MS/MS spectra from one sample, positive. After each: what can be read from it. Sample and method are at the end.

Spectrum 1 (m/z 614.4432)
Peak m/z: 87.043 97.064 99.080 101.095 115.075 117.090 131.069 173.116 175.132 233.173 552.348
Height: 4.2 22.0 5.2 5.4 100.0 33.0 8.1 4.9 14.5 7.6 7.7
ann: [C4H7O2+] [C6H9O+] [C6H11O+] [C6H13O+] [C6H11O2+] [C6H13O2+] [C6H11O3+] [C9H17O3+] [C9H19O3+] [C12H25O4+] -
Interpretation: Likely formula C30H60O11 ([M+NH4]+, ion C30H64NO11+). Likely class: Organooxygen compounds. Estimated probability 0.94. It comes off at 9.3 min.
Chance of each structure for C30H60O11 [M+NH4]+: CC(O)COC(C)COC(C)COC(C)COC(C)COC(C)COC(C)COC(C)COC(C)COCC1CO1 (in silico), p=0.14 | CC(CO)OCC(C)OCC(C)OCC(C)OCC(C)OCC(C)OCC(C)OCC(C)OCC(C)OCC1CO1 (in silico), p=0.03 | something else, p=0.83

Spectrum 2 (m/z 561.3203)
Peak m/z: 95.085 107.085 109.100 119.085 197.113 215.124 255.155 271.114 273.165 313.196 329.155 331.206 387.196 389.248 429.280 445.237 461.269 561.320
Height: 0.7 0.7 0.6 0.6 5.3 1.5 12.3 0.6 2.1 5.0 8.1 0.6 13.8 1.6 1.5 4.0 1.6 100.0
ann: [C7H11+] [C8H11+] [C8H13+] [C9H11+] [C9H18NaO3+] [C9H20NaO4+] [C12H24NaO4+] [C11H20NaO6+] [C12H26NaO5+] [C15H30NaO5+] [C14H26NaO7+] [C15H32NaO6+] [C17H32NaO8+] [C18H38NaO7+] [C21H42NaO7+] [C20H38NaO9+] [C21H42NaO9+] [C26H50NaO11+ precursor]
Interpretation: Likely formula C26H50O11 ([M+Na]+, ion C26H50NaO11+). This ion alone may not settle the call. Estimated probability 0.92. It comes off at 9.3 min.

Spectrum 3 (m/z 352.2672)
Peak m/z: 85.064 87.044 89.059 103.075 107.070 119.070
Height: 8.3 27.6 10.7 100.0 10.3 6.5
ann: [C5H9O+] [C4H7O2+] [C4H9O2+] [C5H11O2+] [C4H11O3+] [C5H11O3+]
Interpretation: Likely formula C17H34O6 ([M+NH4]+, ion C17H38NO6+). Estimated probability 0.74. It comes off at 9.2 min.

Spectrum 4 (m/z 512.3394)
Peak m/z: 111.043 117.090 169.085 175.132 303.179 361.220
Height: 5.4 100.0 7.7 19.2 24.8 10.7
ann: [C6H7O2+] [C6H13O2+] [C9H13O3+] [C9H19O3+] - -
Interpretation: Likely formula C24H46O10 ([M+NH4]+, ion C24H50NO10+). Estimated probability 0.95. It comes off at 9.2 min.

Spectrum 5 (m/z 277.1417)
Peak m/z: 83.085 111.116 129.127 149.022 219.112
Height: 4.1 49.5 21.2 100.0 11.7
ann: [C6H11+] [C8H15+] [C8H17O+] [C8H5O3+] -
Interpretation: The ion is C16H21O4+. Estimated probability 0.99. It comes off at 9.2 min.
Chance of each structure for C16H22O5 [M+H-H2O]+: Mono(2-ethyl-5-hydroxyhexyl)phthalate, CCC(CCC(C)O)COC(=O)c1ccccc1C(=O)O, p=0.18 | something else, p=0.82

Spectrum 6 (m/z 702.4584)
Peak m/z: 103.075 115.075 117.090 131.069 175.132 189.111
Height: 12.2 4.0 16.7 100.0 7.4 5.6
ann: [C5H11O2+] [C6H11O2+] [C6H13O2+] [C6H11O3+] [C9H19O3+] [C9H17O4+]
Interpretation: Likely formula C33H64O14 ([M+NH4]+, ion C33H68NO14+). Estimated probability 0.90. It comes off at 9.3 min.

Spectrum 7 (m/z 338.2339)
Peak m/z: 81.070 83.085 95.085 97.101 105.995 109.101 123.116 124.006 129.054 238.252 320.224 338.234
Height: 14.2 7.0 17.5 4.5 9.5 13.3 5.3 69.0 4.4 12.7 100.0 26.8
ann: [C6H9+] [C6H11+] [C7H11+] [C7H13+] [C2H4NO2S+] [C8H13+] [C9H15+] [C2H6NO3S+] [C6H9O3+] [C16H32N+] [C16H34NO3S+] [C16H36NO4S+ precursor]
Interpretation: Likely formula C16H35NO4S ([M+H]+, ion C16H36NO4S+). Likely class: Organic sulfonic acids and derivatives. Estimated probability 0.99. It comes off at 9.2 min.
Chance of each structure for C16H35NO4S [M+H]+: CCCCCCCCCCCCCC(O)C(N)CS(=O)(=O)O (in silico), p=0.14 | CCCCCCCCCCCCC(O)CC(N)CS(=O)(=O)O (in silico), p=0.04 | something else, p=0.82

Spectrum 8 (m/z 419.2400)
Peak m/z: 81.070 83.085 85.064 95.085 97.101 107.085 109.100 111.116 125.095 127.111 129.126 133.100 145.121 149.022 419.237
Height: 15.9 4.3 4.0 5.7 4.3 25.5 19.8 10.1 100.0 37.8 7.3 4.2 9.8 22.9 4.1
ann: [C6H9+] [C6H11+] [C5H9O+] [C7H11+] [C7H13+] [C8H11+] [C8H13+] [C8H15+] [C8H13O+] [C8H15O+] [C8H17O+] [C10H13+] [C8H17O2+] [C8H5O3+] [C24H35O6+ precursor]
Interpretation: Tentative composition C24H35O6+. Estimated probability 0.85. It comes off at 9.3 min.

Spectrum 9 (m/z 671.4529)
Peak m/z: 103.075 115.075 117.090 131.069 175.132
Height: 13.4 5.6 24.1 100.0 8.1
ann: [C5H11O2+] [C6H11O2+] [C6H13O2+] [C6H11O3+] [C9H19O3+]
Interpretation: The ion is C33H67O13+. This ion alone may not settle the call. Estimated probability 0.95. It comes off at 9.3 min.

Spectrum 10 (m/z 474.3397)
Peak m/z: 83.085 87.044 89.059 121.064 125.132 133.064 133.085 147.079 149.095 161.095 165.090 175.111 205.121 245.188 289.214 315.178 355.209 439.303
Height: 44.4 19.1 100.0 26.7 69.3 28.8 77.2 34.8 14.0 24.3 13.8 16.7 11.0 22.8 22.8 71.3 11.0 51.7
ann: [C6H11+] [C4H7O2+] - [C8H9O+] [C9H17+] [C9H9O+] - [C10H11O+] [C10H13O+] [C11H13O+] [C10H13O2+] [C12H15O+] [C13H17O2+] [C17H25O+] - [C16H27O6+] - [C25H43O6+]
Interpretation: Likely formula C25H44O7 ([M+NH4]+, ion C25H48NO7+). Estimated probability 0.98. It comes off at 9.3 min.

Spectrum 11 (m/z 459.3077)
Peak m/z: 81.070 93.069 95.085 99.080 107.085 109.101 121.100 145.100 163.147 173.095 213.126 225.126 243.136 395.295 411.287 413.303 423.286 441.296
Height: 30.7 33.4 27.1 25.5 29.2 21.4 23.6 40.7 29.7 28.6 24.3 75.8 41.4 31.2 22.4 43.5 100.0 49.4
ann: [C6H9+] [C7H9+] [C7H11+] [C6H11O+] [C8H11+] [C8H13+] [C9H13+] [C11H13+] [C12H19+] [C12H13O+] [C15H17O+] [C16H17O+] [C16H19O2+] - [C27H39O3+] [C27H41O3+] [C28H39O3+] [C28H41O4+]
Interpretation: The ion is C28H43O5+. Estimated probability 0.99. It comes off at 9.2 min.

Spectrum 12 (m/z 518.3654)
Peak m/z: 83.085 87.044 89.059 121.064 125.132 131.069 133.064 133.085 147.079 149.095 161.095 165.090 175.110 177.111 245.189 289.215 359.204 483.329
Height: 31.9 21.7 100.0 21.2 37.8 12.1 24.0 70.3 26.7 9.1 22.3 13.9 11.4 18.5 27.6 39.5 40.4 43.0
ann: [C6H11+] [C4H7O2+] - [C8H9O+] [C9H17+] [C6H11O3+] [C9H9O+] - [C10H11O+] [C10H13O+] [C11H13O+] [C10H13O2+] [C12H15O+] - [C17H25O+] - [C18H31O7+] [C27H47O7+]
Interpretation: Likely formula C27H48O8 ([M+NH4]+, ion C27H52NO8+). Estimated probability 0.98. It comes off at 9.3 min.

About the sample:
Source given for the study: environmental samples
Mass spectrometer: Q Exactive
Preparation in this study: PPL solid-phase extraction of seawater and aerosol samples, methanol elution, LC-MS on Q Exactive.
Run details: extract: PPL solid-phase extraction, methanol elution; time: bloom 2B
Title: IIN - MART2018 Sea Spray Aerosol
